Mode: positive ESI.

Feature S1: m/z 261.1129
{"peaks": {"205.050": [100, "C11H9O4+ (loss of C4H8)"], "261.113": [77, "precursor"], "190.027": 14, "162.032": 10, "206.054": 7, "177.055": 2, "259.095": 2, "149.061": 2, "121.064": 1, "134.036": 1}}
-> Ion formula C15H17O4+; adduct and structure open. (p = 1.00). Eluted at 5.1 min.

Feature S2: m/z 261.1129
{"peaks": {"205.050": [100, "C11H9O4+ (loss of C4H8)"], "261.113": [65, "precursor"], "177.055": [17, "C10H9O3+ (loss of C5H8O)"], "206.054": 9, "162.031": 2, "149.060": 2}}
-> Likely formula C15H16O4 ([M+H]+, ion C15H17O4+). (p = 0.99). Eluted at 5.3 min.

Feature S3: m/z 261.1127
{"peaks": {"205.050": [100, "C11H9O4+ (loss of C4H8)"], "261.113": [74, "precursor"], "177.055": [15, "C10H9O3+ (loss of C5H8O)"], "206.053": 8, "162.032": 3, "149.061": 3, "134.035": 2}}
-> Likely formula C15H16O4 ([M+H]+, ion C15H17O4+). (p = 0.99). Eluted at 5.3 min.

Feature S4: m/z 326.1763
{"peaks": {"105.034": [100, "C7H5O+"], "308.165": [98, "C20H22NO2+ (loss of H2O)"], "187.112": [63, "C13H15O+"], "326.175": [44, "precursor"], "205.124": [35, "C13H17O2+"], "121.064": [18, "C8H9O+"], "106.037": 7, "309.166": 7, "188.117": 6, "117.070": [5, "C9H9+"]}}
-> Likely formula C20H23NO3 ([M+H]+, ion C20H24NO3+). (p = 0.93). Eluted at 5.4 min.

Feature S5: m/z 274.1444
{"peaks": {"229.087": [100, "C14H13O3+ (loss of C2H7N)"], "211.074": 4, "258.059": 3, "230.081": 3, "257.061": 3, "145.107": 2, "187.040": 2, "231.094": 2, "272.086": 2, "264.078": 2}}
-> Ion formula C16H20NO3+; adduct and structure open. (p = 0.97). Eluted at 5.4 min.

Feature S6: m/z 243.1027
{"peaks": {"243.102": [100, "precursor"], "189.055": [51, "C11H9O3+ (loss of C4H6)"], "131.051": [18, "C9H7O+"], "201.055": [14, "C12H9O3+ (loss of C3H6)"], "187.039": [13, "C11H7O3+ (loss of C4H8)"], "159.045": [11, "C10H7O2+ (loss of C5H8O)"], "175.038": [10, "C10H7O3+ (loss of C5H8)"], "173.061": [10, "C11H9O2+ (loss of C4H6O)"], "229.088": [10, "C14H13O3+ (loss of CH2)"], "190.059": 6}}
-> Ion formula C15H15O3+; adduct and structure open. Likely class: Coumarins and derivatives. (p = 1.00). Eluted at 5.4 min.

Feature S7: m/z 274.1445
{"peaks": {"229.086": [100, "C14H13O3+ (loss of C2H7N)"], "175.040": [12, "C10H7O3+ (loss of C6H13N)"], "230.090": 11, "274.147": [6, "precursor"], "188.080": 5, "187.038": [4, "C11H7O3+ (loss of C5H13N)"], "189.056": [4, "C11H9O3+ (loss of C5H11N)"], "176.042": 4, "272.091": 3, "201.052": 3}}
-> Ion formula C16H20NO3+; adduct and structure open. (p = 0.93). Eluted at 5.5 min.

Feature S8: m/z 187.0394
{"peaks": {"187.040": [100, "precursor"], "131.049": [26, "C9H7O+ (loss of C2O2)"], "159.045": [9, "C10H7O2+ (loss of CO)"], "115.054": [3, "C9H7+ (loss of C2O3)"], "143.048": [2, "C10H7O+ (loss of CO2)"], "132.053": 2, "185.061": 2, "171.046": 2, "160.051": 1, "172.050": 1}}
-> Ion formula C11H7O3+; adduct and structure open. Likely class: Coumarins and derivatives. (p = 0.99). Eluted at 5.5 min.

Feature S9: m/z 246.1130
{"peaks": {"229.087": [100, "C14H13O3+ (loss of NH3)"], "230.089": 12, "175.039": [11, "C10H7O3+ (loss of C4H9N)"], "187.039": [7, "C11H7O3+ (loss of C3H9N)"], "189.055": [6, "C11H9O3+ (loss of C3H7N)"], "147.044": [4, "C9H7O2+ (loss of C5H9NO)"], "187.073": 4, "131.050": 4, "174.063": 3, "201.056": 3}}
-> Ion formula C14H16NO3+; adduct and structure open. (p = 1.00). Eluted at 5.5 min.
Candidates, with the chance of each: Seselin, CC1(C)C=Cc2c(ccc3ccc(=O)oc23)O1 as [M+NH4]+: 10%; 3-amino-2,2-dimethyl-3,4-dihydropyrano[3,2-g]chromen-8-one, CC1(C)Oc2cc3oc(=O)ccc3cc2CC1N as [M+H]+: 8%; 2,2-dimethylpyrano[3,2-h]chromen-9-one, CC1(C)C=Cc2ccc3ccc(=O)oc3c2O1 as [M+NH4]+: 4%; angenomalin, C=C(C)C1Cc2c(ccc3ccc(=O)oc23)O1 as [M+NH4]+: 3%; none of these: 75%

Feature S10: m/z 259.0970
{"peaks": {"259.097": [100, "precursor"], "189.054": [38, "C11H9O3+ (loss of C4H6O)"], "193.050": [30, "C10H9O4+ (loss of C5H6)"], "205.050": [12, "C11H9O4+ (loss of C4H6)"], "217.054": 11, "229.052": [10, "C13H9O4+ (loss of C2H6)"], "227.070": [8, "C14H11O3+ (loss of CH4O)"], "231.101": [7, "C14H15O3+ (loss of CO)"], "131.047": 5, "217.089": [5, "C13H13O3+ (loss of C2H2O)"]}}
-> Ion formula C15H15O4+; adduct and structure open. (p = 1.00). Eluted at 5.5 min.

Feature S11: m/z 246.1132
{"peaks": {"229.087": [100, "C14H13O3+ (loss of NH3)"], "230.087": 19, "187.037": 13, "175.041": [12, "C10H7O3+ (loss of C4H9N)"], "189.055": [9, "C11H9O3+ (loss of C3H7N)"], "131.051": [6, "C9H7O+"], "214.063": 4, "215.075": 4, "190.060": 3, "229.037": 3}}
-> Ion formula C14H16NO3+; adduct and structure open. (p = 1.00). Eluted at 5.5 min.
Candidates, with the chance of each: Seselin, CC1(C)C=Cc2c(ccc3ccc(=O)oc23)O1 as [M+NH4]+: 10%; 3-amino-2,2-dimethyl-3,4-dihydropyrano[3,2-g]chromen-8-one, CC1(C)Oc2cc3oc(=O)ccc3cc2CC1N as [M+H]+: 8%; 2,2-dimethylpyrano[3,2-h]chromen-9-one, CC1(C)C=Cc2ccc3ccc(=O)oc3c2O1 as [M+NH4]+: 4%; angenomalin, C=C(C)C1Cc2c(ccc3ccc(=O)oc23)O1 as [M+NH4]+: 3%; none of these: 75%

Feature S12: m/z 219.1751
{"peaks": {"219.175": [100, "precursor"], "145.100": [74, "C11H13+ (loss of C4H10O)"], "201.165": [45, "C15H21+ (loss of H2O)"], "159.119": [43, "C12H15+ (loss of C3H8O)"], "119.086": [39, "C9H11+"], "131.087": [21, "C10H11+ (loss of C5H12O)"], "109.103": 19, "189.162": 17, "202.164": 17, "173.131": 16}}
-> Ion formula C15H23O+; adduct and structure open. (p = 1.00). Eluted at 5.5 min.

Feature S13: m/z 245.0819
{"peaks": {"203.071": [100, "C12H11O3+ (loss of C2H2O)"], "245.081": [77, "precursor"], "175.040": [45, "C10H7O3+ (loss of C4H6O)"], "229.086": 11, "187.041": [11, "C11H7O3+ (loss of C3H6O)"], "204.073": 10, "189.053": 7, "227.071": [6, "C14H11O3+ (loss of H2O)"], "199.079": 5, "147.045": [5, "C9H7O2+ (loss of C5H6O2)"]}}
-> Ion formula C14H13O4+; adduct and structure open. Likely class: Coumarins and derivatives. Possibly formed in the source. (p = 1.00). Eluted at 5.8 min.

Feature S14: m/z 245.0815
{"peaks": {"203.072": [100, "C12H11O3+ (loss of C2H2O)"], "245.082": [61, "precursor"], "175.039": [40, "C10H7O3+ (loss of C4H6O)"], "187.038": [10, "C11H7O3+ (loss of C3H6O)"], "204.074": 8, "227.069": [7, "C14H11O3+ (loss of H2O)"], "229.088": 5, "217.088": 4, "176.042": 3, "189.058": 3}}
-> Ion formula C14H13O4+; adduct and structure open. Possibly formed in the source. (p = 1.00). Eluted at 5.8 min.

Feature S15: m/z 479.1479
{"peaks": {"251.068": [100, "C14H12NaO3+"], "269.079": [32, "C14H14NaO4+"], "479.146": [22, "precursor"], "252.072": 13, "371.105": 7, "270.082": 4, "380.112": 4, "292.094": 3, "266.069": 3, "229.085": 2}}
-> Ion formula C28H24NaO6+; adduct and structure open. (p = 0.99). Eluted at 6.0 min.

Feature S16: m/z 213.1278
{"peaks": {"213.128": [100, "precursor"], "198.104": 15, "171.081": [14, "C12H11O+ (loss of C3H6)"], "183.080": [9, "C13H11O+ (loss of C2H6)"], "185.095": [7, "C13H13O+ (loss of C2H4)"], "172.088": 6, "145.065": [6, "C10H9O+ (loss of C5H8)"], "165.071": [5, "C13H9+ (loss of C2H8O)"], "184.089": 5, "182.108": 4}}
-> Ion formula C15H17O+; adduct and structure open. (p = 1.00). Eluted at 6.0 min.

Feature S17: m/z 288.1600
{"peaks": {"243.102": [100, "C15H15O3+ (loss of C2H7N)"], "189.056": [24, "C11H9O3+ (loss of C6H13N)"], "244.106": 18, "201.055": [10, "C12H9O3+ (loss of C5H13N)"], "131.049": [9, "C9H7O+"], "175.036": 5, "273.062": 4, "199.040": 3, "256.064": 2, "230.042": 2}}
-> Ion formula C17H22NO3+; adduct and structure open. Likely class: Coumarins and derivatives. (p = 1.00). Eluted at 6.0 min.

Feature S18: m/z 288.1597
{"peaks": {"243.103": [100, "C15H15O3+ (loss of C2H7N)"], "189.054": [20, "C11H9O3+ (loss of C6H13N)"], "244.106": 16, "131.051": [5, "C9H7O+"], "201.056": [5, "C12H9O3+ (loss of C5H13N)"], "187.044": 4, "288.157": 3, "202.062": 3, "159.040": 3, "273.068": 3}}
-> Ion formula C17H22NO3+; adduct and structure open. (p = 1.00). Eluted at 6.1 min.

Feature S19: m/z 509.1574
{"peaks": {"281.078": [100, "C15H14NaO4+"], "265.086": 58, "509.157": [53, "precursor"], "299.089": [28, "C15H16NaO5+"], "251.069": [25, "C14H12NaO3+"], "282.083": 11, "267.064": 9, "269.076": 9, "266.086": 8, "296.080": 5}}
-> Likely formula C29H26O7 ([M+Na]+, ion C29H26NaO7+). (p = 0.90). Eluted at 6.2 min.

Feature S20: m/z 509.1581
{"peaks": {"281.079": [100, "C15H14NaO4+"], "509.157": [71, "precursor"], "251.070": 42, "265.084": 41, "299.088": [24, "C15H16NaO5+"], "282.083": 18, "267.066": 15, "269.078": [12, "C14H14NaO4+"], "266.089": 10, "252.071": 7}}
-> Likely formula C29H26O7 ([M+Na]+, ion C29H26NaO7+). (p = 0.91). Eluted at 6.2 min.

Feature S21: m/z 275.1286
{"peaks": {"204.042": 100, "275.129": [100, "precursor"], "219.066": [70, "C12H11O4+ (loss of C4H8)"], "176.047": 46, "205.046": 13, "175.039": 9, "220.067": 8, "177.049": 4, "229.084": 4, "131.047": 3}}
-> Level 3: C16H18O4 | [M+H]+ | O-Methylcedrelopsin or isomer | COc1cc2ccc(=O)oc2c(CC=C(C)C)c1OC. Eluted at 6.2 min.

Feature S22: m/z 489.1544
{"peaks": {"245.081": [100, "C14H13O4+"], "203.072": [59, "C12H11O3+"], "246.085": 13, "259.096": [10, "C15H15O4+"], "273.063": [10, "C11H13O8+"], "175.040": [9, "C10H7O3+"], "486.155": 8, "203.037": 7, "272.055": 6, "204.074": 6}}
-> Ion formula C28H25O8+; adduct and structure open. (p = 0.97). Eluted at 6.4 min.

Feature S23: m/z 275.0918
{"peaks": {"233.081": [100, "C13H13O4+ (loss of C2H2O)"], "205.050": [18, "C11H9O4+ (loss of C4H6O)"], "275.089": [11, "precursor"], "234.086": 10, "217.048": 8, "218.060": 6, "177.057": 3, "205.024": 3, "206.054": 2, "273.080": 2}}
-> Ion formula C15H15O5+; adduct and structure open. (p = 1.00). Eluted at 6.4 min.

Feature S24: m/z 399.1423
{"peaks": {"297.073": [100, "C15H14NaO5+"], "399.142": [100, "precursor"], "315.084": 99, "233.079": [43, "C11H14NaO4+"], "205.050": [19, "C11H9O4+"], "386.115": 17, "298.082": 15, "378.118": 10, "273.076": 10, "387.100": 10}}
-> Likely formula C20H24O7 ([M+Na]+, ion C20H24NaO7+). (p = 0.93). Eluted at 6.4 min.

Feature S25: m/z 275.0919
{"peaks": {"233.082": [100, "C13H13O4+ (loss of C2H2O)"], "234.084": 16, "275.093": [12, "precursor"], "205.050": [10, "C11H9O4+ (loss of C4H6O)"], "217.050": [9, "C12H9O4+ (loss of C3H6O)"], "218.057": 5, "245.082": 4, "230.060": 3, "234.955": 2, "202.024": 2}}
-> Ion formula C15H15O5+; adduct and structure open. (p = 1.00). Eluted at 6.4 min.

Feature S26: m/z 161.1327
{"peaks": {"161.133": [100, "precursor"], "105.070": [17, "C8H9+ (loss of C4H8)"], "81.069": [13, "C6H9+ (loss of C6H8)"], "119.085": [12, "C9H11+ (loss of C3H6)"], "107.085": [5, "C8H11+ (loss of C4H6)"], "133.090": 2, "106.074": 2, "119.060": 2, "133.034": 2, "159.113": 2}}
-> Ion formula C12H17+; adduct and structure open. (p = 1.00). Eluted at 6.5 min.

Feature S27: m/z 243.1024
{"peaks": {"243.102": [100, "precursor"], "189.056": [46, "C11H9O3+ (loss of C4H6)"], "131.048": [16, "C9H7O+"], "201.057": [11, "C12H9O3+ (loss of C3H6)"], "187.041": [6, "C11H7O3+ (loss of C4H8)"], "175.041": [5, "C10H7O3+ (loss of C5H8)"], "159.043": [5, "C10H7O2+ (loss of C5H8O)"], "173.061": [4, "C11H9O2+ (loss of C4H6O)"], "145.065": [3, "C10H9O+ (loss of C5H6O2)"], "185.061": [2, "C12H9O2+ (loss of C3H6O)"]}}
-> Ion formula C15H15O3+; adduct and structure open. Possibly formed in the source. (p = 1.00). Eluted at 6.5 min.

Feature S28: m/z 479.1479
{"peaks": {"251.069": [100, "C14H12NaO3+"], "269.079": [32, "C14H14NaO4+"], "479.148": [23, "precursor"], "252.073": 12, "229.085": [10, "C12H14NaO3+"], "266.074": 8, "189.055": [8, "C11H9O3+"], "203.073": [6, "C12H11O3+"], "371.102": [6, "C25H16NaO2+"], "275.073": [5, "C18H11O3+"]}}
-> Ion formula C28H24NaO6+; adduct and structure open. (p = 0.96). Eluted at 6.5 min.

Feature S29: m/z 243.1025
{"peaks": {"243.103": [100, "precursor"], "189.056": [41, "C11H9O3+ (loss of C4H6)"], "131.050": [15, "C9H7O+"], "175.040": [7, "C10H7O3+ (loss of C5H8)"], "213.058": 6, "159.046": [6, "C10H7O2+ (loss of C5H8O)"], "187.040": [6, "C11H7O3+ (loss of C4H8)"], "201.055": [5, "C12H9O3+ (loss of C3H6)"], "199.074": [3, "C13H11O2+ (loss of C2H4O)"], "190.058": 3}}
-> Ion formula C15H15O3+; adduct and structure open. Likely class: Coumarins and derivatives. Possibly formed in the source. (p = 1.00). Eluted at 6.5 min.

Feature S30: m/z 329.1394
{"peaks": {"227.072": [100, "C14H11O3+"], "245.081": [47, "C14H13O4+ (loss of C5H8O)"], "199.076": [33, "C13H11O2+"], "329.138": [21, "precursor"], "228.075": 16, "327.162": 13, "175.041": 9, "184.054": 8, "246.082": 8, "309.074": 6}}
-> Ion formula C19H21O5+; adduct and structure open. (p = 1.00). Eluted at 6.6 min.
Candidates for C19H22O6 [M+H-H2O]+, with the chance of each: CC(C)CC(=O)OC1C(O)c2c(ccc3ccc(=O)oc23)OC1(C)C: 8%; CC(C)CC(=O)OC1c2c(ccc3ccc(=O)oc23)OC(C)(C)C1O: 5%; none of these: 87%

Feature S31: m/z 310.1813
{"peaks": {"242.118": [100, "C15H16NO2+ (loss of C5H8)"], "105.034": [84, "C7H5O+"], "121.065": [59, "C8H9O+"], "310.182": [33, "precursor"], "243.122": 9, "189.128": [8, "C13H17O+"], "122.067": 6, "106.037": 4, "266.067": 3, "275.077": 3}}
-> Ion formula C20H24NO2+; adduct and structure open. (p = 1.00). Eluted at 6.6 min.

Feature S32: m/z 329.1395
{"peaks": {"227.071": [100, "C14H11O3+"], "245.085": 48, "199.076": [28, "C13H11O2+"], "329.140": [19, "precursor"], "327.165": 13, "228.073": 12, "171.081": [9, "C12H11O+"], "175.039": [9, "C10H7O3+"], "229.087": [6, "C14H13O3+"], "128.064": 5}}
-> Ion formula C19H21O5+; adduct and structure open. Likely class: Coumarins and derivatives. (p = 1.00). Eluted at 6.6 min.
Candidates for C19H22O6 [M+H-H2O]+, with the chance of each: CC(C)CC(=O)OC1C(O)c2c(ccc3ccc(=O)oc23)OC1(C)C: 8%; CC(C)CC(=O)OC1c2c(ccc3ccc(=O)oc23)OC(C)(C)C1O: 5%; none of these: 87%

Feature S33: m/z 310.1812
{"peaks": {"242.118": [100, "C15H16NO2+ (loss of C5H8)"], "105.034": [84, "C7H5O+"], "121.065": [60, "C8H9O+"], "310.181": [39, "precursor"], "243.122": 13, "122.067": 6, "189.128": [5, "C13H17O+"], "106.038": 4, "266.068": 2, "275.073": 1}}
-> Ion formula C20H24NO2+; adduct and structure open. (p = 1.00). Eluted at 6.6 min.

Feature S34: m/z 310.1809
{"peaks": {"242.117": [100, "C15H16NO2+ (loss of C5H8)"], "105.034": [58, "C7H5O+"], "121.065": [53, "C8H9O+"], "310.181": [37, "precursor"], "189.130": 13, "243.121": 12, "267.100": 11, "207.138": [7, "C13H19O2+"], "275.075": 6, "122.068": 3}}
-> Ion formula C20H24NO2+; adduct and structure open. Likely class: Benzene and substituted derivatives. (p = 1.00). Eluted at 6.6 min.

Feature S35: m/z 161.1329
{"peaks": {"161.132": [100, "precursor"], "105.069": [29, "C8H9+ (loss of C4H8)"], "119.087": [14, "C9H11+ (loss of C3H6)"], "91.050": 8, "105.027": 6, "117.072": [4, "C9H9+ (loss of C3H8)"], "93.071": [4, "C7H9+ (loss of C5H8)"], "133.102": [4, "C10H13+ (loss of C2H4)"], "136.949": 3, "153.070": 3}}
-> Ion formula C12H17+; adduct and structure open. (p = 1.00). Eluted at 6.7 min.
Candidates for C12H18O [M+H-H2O]+, with the chance of each: 1-ethenyl-2-methyl-5-prop-1-en-2-ylcyclohex-2-en-1-ol, C=CC1(O)CC(C(=C)C)CC=C1C: 5%; CC1(C)C2CC=C(C3(O)CC3)C1C2: 5%; none of these: 90%

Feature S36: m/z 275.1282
{"peaks": {"219.066": [100, "C12H11O4+ (loss of C4H8)"], "275.128": [36, "precursor"], "161.060": [30, "C10H9O2+"], "220.069": 11, "264.073": 7, "133.065": [6, "C9H9O+"], "189.055": 4, "118.042": 2, "162.063": 2, "221.067": 2}}
-> Likely formula C16H18O4 ([M+H]+, ion C16H19O4+). (p = 0.92). Eluted at 6.7 min.
Candidates for C16H18O4 [M+H]+, with the chance of each: Coumurrayin, COc1cc(OC)c2ccc(=O)oc2c1CC=C(C)C: 12%; none of these: 88%

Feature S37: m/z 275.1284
{"peaks": {"219.066": [100, "C12H11O4+ (loss of C4H8)"], "275.128": [51, "precursor"], "161.060": [26, "C10H9O2+"], "220.069": 9, "133.066": 4, "118.040": 3, "189.055": 3, "162.064": 2, "221.076": 2, "229.086": 2}}
-> Likely formula C16H18O4 ([M+H]+, ion C16H19O4+). (p = 0.92). Eluted at 6.8 min.
Candidates for C16H18O4 [M+H]+, with the chance of each: Coumurrayin, COc1cc(OC)c2ccc(=O)oc2c1CC=C(C)C: 12%; none of these: 88%

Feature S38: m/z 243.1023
{"peaks": {"243.102": [100, "precursor"], "189.055": [41, "C11H9O3+ (loss of C4H6)"], "131.049": [12, "C9H7O+"], "175.041": [11, "C10H7O3+ (loss of C5H8)"], "201.055": [9, "C12H9O3+ (loss of C3H6)"], "159.043": 9, "173.059": [8, "C11H9O2+ (loss of C4H6O)"], "187.038": 6, "203.065": 5, "202.054": 4}}
-> Ion formula C15H15O3+; adduct and structure open. Likely class: Coumarins and derivatives. (p = 1.00). Eluted at 6.8 min.

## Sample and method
Organism or sample type: Citrus sinensis
Mass spectrometer: maXis 4G
Preparation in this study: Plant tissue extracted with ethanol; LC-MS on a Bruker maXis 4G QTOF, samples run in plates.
Run details: hlb disease rating: 2.5; strain: Parson Brown; material: Roots; genotype: rootstock: Sour Orange; health: Survivor
Dataset: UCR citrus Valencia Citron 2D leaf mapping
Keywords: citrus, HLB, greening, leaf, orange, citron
